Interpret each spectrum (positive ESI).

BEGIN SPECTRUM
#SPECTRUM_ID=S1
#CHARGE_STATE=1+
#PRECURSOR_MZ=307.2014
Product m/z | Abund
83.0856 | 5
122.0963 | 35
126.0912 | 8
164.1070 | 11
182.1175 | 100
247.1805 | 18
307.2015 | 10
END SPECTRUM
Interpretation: Ion formula probably C17H27N2O3+. Estimated probability 0.51. Eluted at 3.6 min.
Peak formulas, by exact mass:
307.2015 precursor
247.1805 C15H23N2O+ (C2H4O2 lost)
182.1175 C10H16NO2+
164.1070 C10H14NO+
126.0912 C7H12NO+
122.0963 C8H12N+
83.0856 C6H11+

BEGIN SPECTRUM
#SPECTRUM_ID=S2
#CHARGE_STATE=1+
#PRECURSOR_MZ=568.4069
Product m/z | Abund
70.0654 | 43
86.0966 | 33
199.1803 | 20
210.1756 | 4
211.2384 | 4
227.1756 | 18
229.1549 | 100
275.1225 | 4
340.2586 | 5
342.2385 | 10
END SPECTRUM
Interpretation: Likely formula C29H53N5O6 ([M+H]+, ion C29H54N5O6+). Estimated probability 0.96. Eluted at 3.5 min.
Peak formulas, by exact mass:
342.2385 C17H32N3O4+
340.2586 C18H34N3O3+
229.1549 C11H21N2O3+
227.1756 C12H23N2O2+
199.1803 C11H23N2O+
86.0966 C5H12N+
70.0654 C4H8N+

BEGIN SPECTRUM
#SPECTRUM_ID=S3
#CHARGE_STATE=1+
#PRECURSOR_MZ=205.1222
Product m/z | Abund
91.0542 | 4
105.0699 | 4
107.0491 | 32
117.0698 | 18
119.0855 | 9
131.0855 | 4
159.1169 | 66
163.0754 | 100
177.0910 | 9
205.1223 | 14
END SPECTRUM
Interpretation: Ion formula C13H17O2+; adduct and structure open. Class: Phenylpropanoic acids. Estimated probability 1.00. Eluted at 3.3 min.
Peak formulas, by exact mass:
205.1223 precursor
177.0910 C11H13O2+ (C2H4 lost)
163.0754 C10H11O2+ (C3H6 lost)
159.1169 C12H15+ (CH2O2 lost)
119.0855 C9H11+ (C4H6O2 lost)
117.0698 C9H9+ (C4H8O2 lost)
107.0491 C7H7O+ (C6H10O lost)

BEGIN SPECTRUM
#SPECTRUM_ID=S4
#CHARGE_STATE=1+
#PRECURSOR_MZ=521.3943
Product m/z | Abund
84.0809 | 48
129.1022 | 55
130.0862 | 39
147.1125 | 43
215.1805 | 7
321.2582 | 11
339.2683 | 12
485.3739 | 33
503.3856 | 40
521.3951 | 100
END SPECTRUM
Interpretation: Likely formula C30H52N2O5 ([M+H]+, ion C30H53N2O5+). Class: Steroids and steroid derivatives. Estimated probability 0.96. Eluted at 3.9 min.
Peak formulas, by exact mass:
521.3951 precursor
503.3856 C30H51N2O4+ (H2O lost)
485.3739 C30H49N2O3+ (2 H2O lost)
215.1805 C16H23+
147.1125 C6H15N2O2+
130.0862 C6H12NO2+
129.1022 C6H13N2O+
84.0809 C5H10N+

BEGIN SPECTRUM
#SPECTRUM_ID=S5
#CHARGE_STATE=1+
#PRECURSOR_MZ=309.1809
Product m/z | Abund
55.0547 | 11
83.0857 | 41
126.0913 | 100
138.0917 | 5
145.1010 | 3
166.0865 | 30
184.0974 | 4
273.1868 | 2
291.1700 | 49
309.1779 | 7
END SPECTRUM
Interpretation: Ion C16H25N2O4+; neutral C16H24N2O4, RDBE 6; structure open. Eluted at 3.8 min.
Peak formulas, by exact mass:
309.1779 precursor
291.1700 C16H23N2O3+ (H2O lost)
184.0974 C9H14NO3+
166.0865 C9H12NO2+
138.0917 C8H12NO+
126.0913 C7H12NO+
83.0857 C6H11+
55.0547 C4H7+

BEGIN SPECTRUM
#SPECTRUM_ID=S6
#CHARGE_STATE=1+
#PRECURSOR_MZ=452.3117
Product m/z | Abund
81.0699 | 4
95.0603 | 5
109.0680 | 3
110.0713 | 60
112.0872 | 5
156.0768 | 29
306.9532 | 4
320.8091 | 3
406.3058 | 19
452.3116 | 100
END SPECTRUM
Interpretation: Likely formula C24H41N3O5 ([M+H]+, ion C24H42N3O5+). Class: Carboxylic acids and derivatives. Estimated probability 0.93. Eluted at 3.5 min.
Peak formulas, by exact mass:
452.3116 precursor
406.3058 C23H40N3O3+ (CH2O2 lost)
156.0768 C6H10N3O2+
112.0872 C5H10N3+
110.0713 C5H8N3+
95.0603 C5H7N2+
81.0699 C6H9+
Possible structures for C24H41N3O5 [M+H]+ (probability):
0.12 O=C(O)CCCCCCCCCCCCCCCCC(=O)NC(Cc1cnc[nH]1)C(=O)O (in silico)
0.04 O=C(CCCCCCCC1OC1CCCCCCCCO)NC(Cc1cnc[nH]1)C(=O)O (in silico)
0.84 none of these

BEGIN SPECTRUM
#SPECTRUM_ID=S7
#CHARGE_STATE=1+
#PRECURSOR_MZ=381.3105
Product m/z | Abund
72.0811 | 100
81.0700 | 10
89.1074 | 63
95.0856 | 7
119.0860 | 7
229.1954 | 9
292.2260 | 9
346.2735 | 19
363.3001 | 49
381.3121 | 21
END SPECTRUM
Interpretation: Likely formula C22H40N2O3 ([M+H]+, ion C22H41N2O3+). Estimated probability 0.81. Eluted at 3.6 min.
Peak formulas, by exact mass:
381.3121 precursor
363.3001 C22H39N2O2+ (H2O lost)
346.2735 C22H36NO2+ (H2O + NH3 lost)
292.2260 C18H30NO2+ (C4H11NO lost)
119.0860 C9H11+
95.0856 C7H11+
89.1074 C4H13N2+
81.0700 C6H9+
72.0811 C4H10N+
Possible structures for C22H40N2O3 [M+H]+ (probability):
0.11 CCCCCC(O)C=CC1CCC(=O)C1CCCCC(=O)NCCCCN (in silico)
0.89 none of these

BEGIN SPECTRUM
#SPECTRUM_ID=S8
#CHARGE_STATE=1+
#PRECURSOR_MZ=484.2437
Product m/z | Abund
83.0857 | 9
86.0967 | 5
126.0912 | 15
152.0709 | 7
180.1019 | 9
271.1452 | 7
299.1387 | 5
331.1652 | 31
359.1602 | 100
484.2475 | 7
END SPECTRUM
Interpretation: Ion formula C26H34N3O6+; adduct and structure open. Class: Tetrapyrroles and derivatives. Estimated probability 0.98. Eluted at 3.6 min.
Peak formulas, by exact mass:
484.2475 precursor
359.1602 C19H23N2O5+
331.1652 C18H23N2O4+
299.1387 C17H19N2O3+
271.1452 C16H19N2O2+
180.1019 C10H14NO2+
152.0709 C8H10NO2+
126.0912 C7H12NO+
86.0967 C5H12N+
83.0857 C6H11+

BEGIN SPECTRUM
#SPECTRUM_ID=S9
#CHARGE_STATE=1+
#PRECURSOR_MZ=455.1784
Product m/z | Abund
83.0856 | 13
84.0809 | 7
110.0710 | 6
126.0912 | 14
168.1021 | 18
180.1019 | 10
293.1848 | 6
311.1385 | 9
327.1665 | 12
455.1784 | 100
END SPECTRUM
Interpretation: Ion formula C22H28N2NaO7+; adduct and structure open. This ion alone may not settle the call. Estimated probability 0.93. Eluted at 3.6 min.
Peak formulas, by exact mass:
455.1784 precursor
327.1665 C17H24N2NaO3+
311.1385 C18H19N2O3+
180.1019 C10H14NO2+
168.1021 C9H14NO2+
126.0912 C7H12NO+
84.0809 C5H10N+
83.0856 C6H11+

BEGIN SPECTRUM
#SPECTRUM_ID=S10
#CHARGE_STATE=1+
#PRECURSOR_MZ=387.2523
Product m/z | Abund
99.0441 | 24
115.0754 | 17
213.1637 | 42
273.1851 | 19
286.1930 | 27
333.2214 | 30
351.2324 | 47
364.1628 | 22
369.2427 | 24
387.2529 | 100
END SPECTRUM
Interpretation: Ion formula C24H35O4+; adduct and structure open. Class: Steroids and steroid derivatives. Estimated probability 0.99. Eluted at 3.6 min.
Peak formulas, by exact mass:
387.2529 precursor
369.2427 C24H33O3+ (H2O lost)
351.2324 C24H31O2+ (2 H2O lost)
333.2214 C24H29O+ (3 H2O lost)
286.1930 C19H26O2+•
273.1851 C18H25O2+
213.1637 C16H21+
115.0754 C6H11O2+
99.0441 C5H7O2+

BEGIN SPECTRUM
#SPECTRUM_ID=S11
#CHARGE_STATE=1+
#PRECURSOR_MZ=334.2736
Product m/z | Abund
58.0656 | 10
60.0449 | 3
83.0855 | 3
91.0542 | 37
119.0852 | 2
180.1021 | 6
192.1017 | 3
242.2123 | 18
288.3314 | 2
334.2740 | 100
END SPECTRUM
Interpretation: Likely formula C21H36NO2 ([M]+, ion C21H36NO2+). Class: Benzene and substituted derivatives. Estimated probability 0.94. Eluted at 3.9 min.
Peak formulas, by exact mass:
334.2740 precursor
242.2123 C14H28NO2+ (C7H8 lost)
192.1017 C11H14NO2+
180.1021 C10H14NO2+
119.0852 C9H11+
91.0542 C7H7+
83.0855 C6H11+
60.0449 C2H6NO+
58.0656 C3H8N+
Possible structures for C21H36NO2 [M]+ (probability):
0.20 C[N+](C)(CCCCCCCCCCCC(=O)O)Cc1ccccc1 (in silico)
0.80 none of these

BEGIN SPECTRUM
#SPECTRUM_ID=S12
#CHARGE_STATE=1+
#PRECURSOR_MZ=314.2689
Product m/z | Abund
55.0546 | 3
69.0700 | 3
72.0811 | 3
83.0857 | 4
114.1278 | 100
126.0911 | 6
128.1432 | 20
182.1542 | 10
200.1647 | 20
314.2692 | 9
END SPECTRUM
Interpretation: Ion formula C18H36NO3+; adduct and structure open. Estimated probability 0.99. Eluted at 3.9 min.
Peak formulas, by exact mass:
314.2692 precursor
200.1647 C11H22NO2+
182.1542 C11H20NO+
128.1432 C8H18N+
126.0911 C7H12NO+
114.1278 C7H16N+
83.0857 C6H11+

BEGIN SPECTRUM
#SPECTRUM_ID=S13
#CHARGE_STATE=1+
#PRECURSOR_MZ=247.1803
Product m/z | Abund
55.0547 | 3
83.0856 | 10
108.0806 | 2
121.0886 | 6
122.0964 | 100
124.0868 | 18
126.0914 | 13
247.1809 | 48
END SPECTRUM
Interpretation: Ion formula C15H23N2O+; adduct and structure open. Estimated probability 0.98. Eluted at 3.6 min.
Peak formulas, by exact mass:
247.1809 precursor
126.0914 C7H12NO+
122.0964 C8H12N+
83.0856 C6H11+

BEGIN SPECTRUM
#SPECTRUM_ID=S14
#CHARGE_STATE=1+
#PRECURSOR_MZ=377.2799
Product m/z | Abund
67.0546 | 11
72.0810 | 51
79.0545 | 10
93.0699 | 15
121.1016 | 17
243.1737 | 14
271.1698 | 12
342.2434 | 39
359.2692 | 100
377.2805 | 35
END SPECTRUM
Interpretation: Likely formula C22H36N2O3 ([M+H]+, ion C22H37N2O3+). Estimated probability 0.94. Eluted at 3.7 min.
Peak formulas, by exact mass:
377.2805 precursor
359.2692 C22H35N2O2+ (H2O lost)
342.2434 C22H32NO2+ (H2O + NH3 lost)
243.1737 C17H23O+
121.1016 C9H13+
93.0699 C7H9+
79.0545 C6H7+
72.0810 C4H10N+
67.0546 C5H7+

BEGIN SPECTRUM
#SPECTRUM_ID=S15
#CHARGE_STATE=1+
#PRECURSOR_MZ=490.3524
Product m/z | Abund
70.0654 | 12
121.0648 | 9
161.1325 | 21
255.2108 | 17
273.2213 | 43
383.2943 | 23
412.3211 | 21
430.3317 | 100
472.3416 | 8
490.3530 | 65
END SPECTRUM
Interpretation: Ion formula C29H48NO5+; adduct and structure open. Class: Steroids and steroid derivatives. Estimated probability 0.99. Eluted at 3.8 min.
Peak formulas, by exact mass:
490.3530 precursor
472.3416 C29H46NO4+ (H2O lost)
430.3317 C27H44NO3+ (C2H4O2 lost)
412.3211 C27H42NO2+ (C2H6O3 lost)
383.2943 C26H39O2+
273.2213 C19H29O+
255.2108 C19H27+
161.1325 C12H17+
121.0648 C8H9O+
70.0654 C4H8N+

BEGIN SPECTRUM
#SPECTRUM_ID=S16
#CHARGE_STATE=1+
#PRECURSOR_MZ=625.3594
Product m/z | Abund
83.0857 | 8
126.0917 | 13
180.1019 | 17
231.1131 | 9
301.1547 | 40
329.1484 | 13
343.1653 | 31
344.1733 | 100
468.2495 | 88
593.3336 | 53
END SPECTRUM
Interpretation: Likely formula C34H48N4O7 ([M+H]+, ion C34H49N4O7+). Class: Tetrapyrroles and derivatives. Estimated probability 0.97. Eluted at 3.4 min.
Peak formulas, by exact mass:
593.3336 C33H45N4O6+ (CH4O lost)
468.2495 C26H34N3O5+
344.1733 C19H24N2O4+•
343.1653 C19H23N2O4+
329.1484 C18H21N2O4+
301.1547 C17H21N2O3+
231.1131 C13H15N2O2+
180.1019 C10H14NO2+
126.0917 C7H12NO+
83.0857 C6H11+

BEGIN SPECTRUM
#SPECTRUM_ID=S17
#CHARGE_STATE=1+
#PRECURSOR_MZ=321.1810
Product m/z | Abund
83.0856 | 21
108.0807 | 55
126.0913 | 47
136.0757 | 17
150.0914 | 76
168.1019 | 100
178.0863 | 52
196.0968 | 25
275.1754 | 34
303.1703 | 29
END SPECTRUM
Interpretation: Ion formula C17H25N2O4+; adduct and structure open. Estimated probability 1.00. Eluted at 3.3 min.
Peak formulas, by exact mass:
303.1703 C17H23N2O3+ (H2O lost)
275.1754 C16H23N2O2+ (CH2O2 lost)
196.0968 C10H14NO3+
178.0863 C10H12NO2+
168.1019 C9H14NO2+
150.0914 C9H12NO+
136.0757 C8H10NO+
126.0913 C7H12NO+
108.0807 C7H10N+
83.0856 C6H11+

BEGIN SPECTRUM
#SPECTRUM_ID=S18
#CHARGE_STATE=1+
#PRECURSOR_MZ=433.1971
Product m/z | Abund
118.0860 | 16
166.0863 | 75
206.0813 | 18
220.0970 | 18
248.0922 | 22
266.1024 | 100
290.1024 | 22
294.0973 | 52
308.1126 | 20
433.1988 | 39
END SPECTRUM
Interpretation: Ion formula C22H29N2O7+; adduct and structure open. Estimated probability 0.98. Eluted at 3.5 min.
Peak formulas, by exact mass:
433.1988 precursor
308.1126 C15H18NO6+
294.0973 C14H16NO6+
290.1024 C15H16NO5+
266.1024 C13H16NO5+
248.0922 C13H14NO4+
220.0970 C12H14NO3+
206.0813 C11H12NO3+
166.0863 C9H12NO2+
118.0860 C5H12NO2+

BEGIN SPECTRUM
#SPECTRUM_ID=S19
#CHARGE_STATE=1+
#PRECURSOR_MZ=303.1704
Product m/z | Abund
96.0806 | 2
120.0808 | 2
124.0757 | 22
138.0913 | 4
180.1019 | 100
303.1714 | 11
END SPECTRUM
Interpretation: Ion formula probably C17H23N2O3+. Estimated probability 0.53. Eluted at 3.6 min.
Peak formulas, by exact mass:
303.1714 precursor
180.1019 C10H14NO2+
138.0913 C8H12NO+
124.0757 C7H10NO+

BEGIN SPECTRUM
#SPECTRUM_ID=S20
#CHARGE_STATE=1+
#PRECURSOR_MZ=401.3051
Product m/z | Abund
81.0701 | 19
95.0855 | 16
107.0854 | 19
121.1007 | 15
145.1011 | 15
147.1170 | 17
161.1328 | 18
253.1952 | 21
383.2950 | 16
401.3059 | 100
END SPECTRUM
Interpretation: Ion formula C26H41O3+; adduct and structure open. Class: Steroids and steroid derivatives. Estimated probability 1.00. Eluted at 3.8 min.
Peak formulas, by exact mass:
401.3059 precursor
383.2950 C26H39O2+ (H2O lost)
253.1952 C19H25+
161.1328 C12H17+
147.1170 C11H15+
145.1011 C11H13+
121.1007 C9H13+
107.0854 C8H11+
95.0855 C7H11+
81.0701 C6H9+
Possible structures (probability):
0.18 Inecalcitol, CC(CC#CC(C)(C)O)C1CCC2C(=CC=C3CC(O)CC(O)C3)CCCC21C as [M+H]+
0.05 Dihomocholic acid, CC(CCCCC(=O)O)C1CCC2C3C(O)CC4CC(O)CCC4(C)C3CC(O)C12C as [M+H-2H2O]+
0.03 Dihomoavicholic acid, CC(CCCCC(=O)O)C1C(O)CC2C3C(O)CC4CC(O)CCC4(C)C3CCC21C as [M+H-2H2O]+
0.74 none of these

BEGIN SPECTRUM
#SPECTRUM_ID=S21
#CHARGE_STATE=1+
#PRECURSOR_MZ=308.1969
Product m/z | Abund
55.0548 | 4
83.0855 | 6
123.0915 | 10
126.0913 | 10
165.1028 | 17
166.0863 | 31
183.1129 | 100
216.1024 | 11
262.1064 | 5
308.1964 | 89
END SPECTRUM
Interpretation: Ion formula probably C16H26N3O3+. Estimated probability 0.66. Eluted at 3.5 min.
Peak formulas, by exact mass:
308.1964 precursor
216.1024 C13H14NO2+ (C3H12N2O lost)
183.1129 C9H15N2O2+
166.0863 C9H12NO2+
165.1028 C9H13N2O+
126.0913 C7H12NO+
123.0915 C7H11N2+
83.0855 C6H11+

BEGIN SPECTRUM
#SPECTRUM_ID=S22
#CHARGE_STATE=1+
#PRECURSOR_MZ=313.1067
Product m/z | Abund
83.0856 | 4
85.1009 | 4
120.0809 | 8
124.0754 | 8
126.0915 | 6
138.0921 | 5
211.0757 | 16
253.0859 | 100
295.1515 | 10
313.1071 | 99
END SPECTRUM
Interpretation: Ion formula C18H17O5+; adduct and structure open. Estimated probability 0.94. Eluted at 3.5 min.
Peak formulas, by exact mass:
313.1071 precursor
253.0859 C16H13O3+ (C2H4O2 lost)
211.0757 C14H11O2+
83.0856 C6H11+

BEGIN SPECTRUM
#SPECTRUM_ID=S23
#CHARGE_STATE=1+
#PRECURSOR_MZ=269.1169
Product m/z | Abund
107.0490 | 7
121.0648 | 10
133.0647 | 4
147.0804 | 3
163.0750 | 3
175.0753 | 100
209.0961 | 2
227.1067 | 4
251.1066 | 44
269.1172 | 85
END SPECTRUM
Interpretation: Ion formula C17H17O3+; adduct and structure open. Estimated probability 1.00. Eluted at 3.6 min.
Peak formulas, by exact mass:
269.1172 precursor
251.1066 C17H15O2+ (H2O lost)
175.0753 C11H11O2+ (C6H6O lost)
121.0648 C8H9O+
107.0490 C7H7O+

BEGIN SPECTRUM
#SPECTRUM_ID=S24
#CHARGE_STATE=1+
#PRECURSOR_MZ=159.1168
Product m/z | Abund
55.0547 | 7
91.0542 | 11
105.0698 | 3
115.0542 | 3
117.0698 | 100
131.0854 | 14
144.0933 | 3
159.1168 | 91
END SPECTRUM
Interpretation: Ion formula C12H15+; adduct and structure open. May be an in-source fragment. Estimated probability 0.99. Eluted at 3.3 min.
Peak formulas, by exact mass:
159.1168 precursor
131.0854 C10H11+ (C2H4 lost)
117.0698 C9H9+ (C3H6 lost)
91.0542 C7H7+ (C5H8 lost)
55.0547 C4H7+

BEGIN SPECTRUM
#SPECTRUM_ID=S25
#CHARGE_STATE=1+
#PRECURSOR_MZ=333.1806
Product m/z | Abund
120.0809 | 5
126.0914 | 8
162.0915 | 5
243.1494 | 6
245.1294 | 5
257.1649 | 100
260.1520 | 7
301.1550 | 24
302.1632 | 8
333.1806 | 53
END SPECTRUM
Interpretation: Likely formula C18H24N2O4 ([M+H]+, ion C18H25N2O4+). Estimated probability 0.95. Eluted at 3.5 min.
Peak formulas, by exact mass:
333.1806 precursor
301.1550 C17H21N2O3+ (CH4O lost)
257.1649 C16H21N2O+ (C2H4O3 lost)
245.1294 C14H17N2O2+ (C4H8O2 lost)
243.1494 C15H19N2O+ (C3H6O3 lost)
162.0915 C10H12NO+
126.0914 C7H12NO+
120.0809 C8H10N+

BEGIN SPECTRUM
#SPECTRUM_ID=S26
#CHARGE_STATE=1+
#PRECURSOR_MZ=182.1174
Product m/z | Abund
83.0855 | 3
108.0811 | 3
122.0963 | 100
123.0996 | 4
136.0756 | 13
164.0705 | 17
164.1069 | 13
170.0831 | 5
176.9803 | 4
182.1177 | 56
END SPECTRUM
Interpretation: Likely formula C10H15NO2 ([M+H]+, ion C10H16NO2+). Estimated probability 0.94. Eluted at 3.6 min.
Peak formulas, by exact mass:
182.1177 precursor
164.1069 C10H14NO+ (H2O lost)
136.0756 C8H10NO+ (C2H6O lost)
122.0963 C8H12N+ (C2H4O2 lost)

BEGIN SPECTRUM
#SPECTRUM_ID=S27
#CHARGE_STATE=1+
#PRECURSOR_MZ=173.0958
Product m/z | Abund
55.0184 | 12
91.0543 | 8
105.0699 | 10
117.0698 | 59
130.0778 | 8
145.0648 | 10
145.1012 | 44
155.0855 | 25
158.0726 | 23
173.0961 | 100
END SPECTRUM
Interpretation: Ion formula C12H13O+; adduct and structure open. May be an in-source fragment. Estimated probability 1.00. Eluted at 3.4 min.
Peak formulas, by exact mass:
173.0961 precursor
158.0726 C11H10O+•
155.0855 C12H11+ (H2O lost)
145.1012 C11H13+ (CO lost)
145.0648 C10H9O+ (C2H4 lost)
130.0778 C10H10+•
117.0698 C9H9+ (C3H4O lost)
105.0699 C8H9+ (C4H4O lost)
91.0543 C7H7+ (C5H6O lost)
55.0184 C3H3O+

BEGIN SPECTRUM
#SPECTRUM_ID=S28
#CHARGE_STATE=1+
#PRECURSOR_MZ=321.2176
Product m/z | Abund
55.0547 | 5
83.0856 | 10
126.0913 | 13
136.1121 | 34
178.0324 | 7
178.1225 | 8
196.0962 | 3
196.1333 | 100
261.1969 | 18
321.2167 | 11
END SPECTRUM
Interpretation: Ion formula probably C18H29N2O3+. Estimated probability 0.81. Eluted at 3.8 min.
Peak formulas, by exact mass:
321.2167 precursor
261.1969 C16H25N2O+ (C2H4O2 lost)
196.1333 C11H18NO2+
178.1225 C11H16NO+
136.1121 C9H14N+
126.0913 C7H12NO+
83.0856 C6H11+
55.0547 C4H7+

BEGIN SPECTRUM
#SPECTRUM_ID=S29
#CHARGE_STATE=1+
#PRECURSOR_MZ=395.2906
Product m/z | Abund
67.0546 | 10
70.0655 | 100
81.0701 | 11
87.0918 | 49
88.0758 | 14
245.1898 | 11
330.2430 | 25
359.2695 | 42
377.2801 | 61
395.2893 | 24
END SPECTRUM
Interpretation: Likely formula C22H38N2O4 ([M+H]+, ion C22H39N2O4+). Estimated probability 0.84. Eluted at 3.8 min.
Peak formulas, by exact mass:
395.2893 precursor
377.2801 C22H37N2O3+ (H2O lost)
359.2695 C22H35N2O2+ (2 H2O lost)
330.2430 C21H32NO2+ (CH7NO2 lost)
245.1898 C17H25O+
88.0758 C4H10NO+
87.0918 C4H11N2+
81.0701 C6H9+
70.0655 C4H8N+
67.0546 C5H7+

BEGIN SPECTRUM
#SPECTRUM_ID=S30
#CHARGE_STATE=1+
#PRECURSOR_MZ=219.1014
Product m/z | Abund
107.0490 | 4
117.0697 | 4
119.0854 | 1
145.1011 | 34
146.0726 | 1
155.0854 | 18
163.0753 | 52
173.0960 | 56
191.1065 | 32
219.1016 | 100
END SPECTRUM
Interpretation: Ion formula C13H15O3+; adduct and structure open. Class: Phenylpropanoic acids. Estimated probability 1.00. Eluted at 3.4 min.
Peak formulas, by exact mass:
219.1016 precursor
191.1065 C12H15O2+ (CO lost)
173.0960 C12H13O+ (CH2O2 lost)
163.0753 C10H11O2+ (C3H4O lost)
155.0854 C12H11+ (CH2O2 + H2O lost)
145.1011 C11H13+ (C2H2O3 lost)
117.0697 C9H9+
107.0490 C7H7O+

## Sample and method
Source: Homo sapiens
Instrument: Q Exactive
Run details: treatment: Rox diet; material: feces; time: 14 days before diet; clinical group: rheumatoid arthritis
Study: Pilot Data - Human Rheumatoid arthritis
Repository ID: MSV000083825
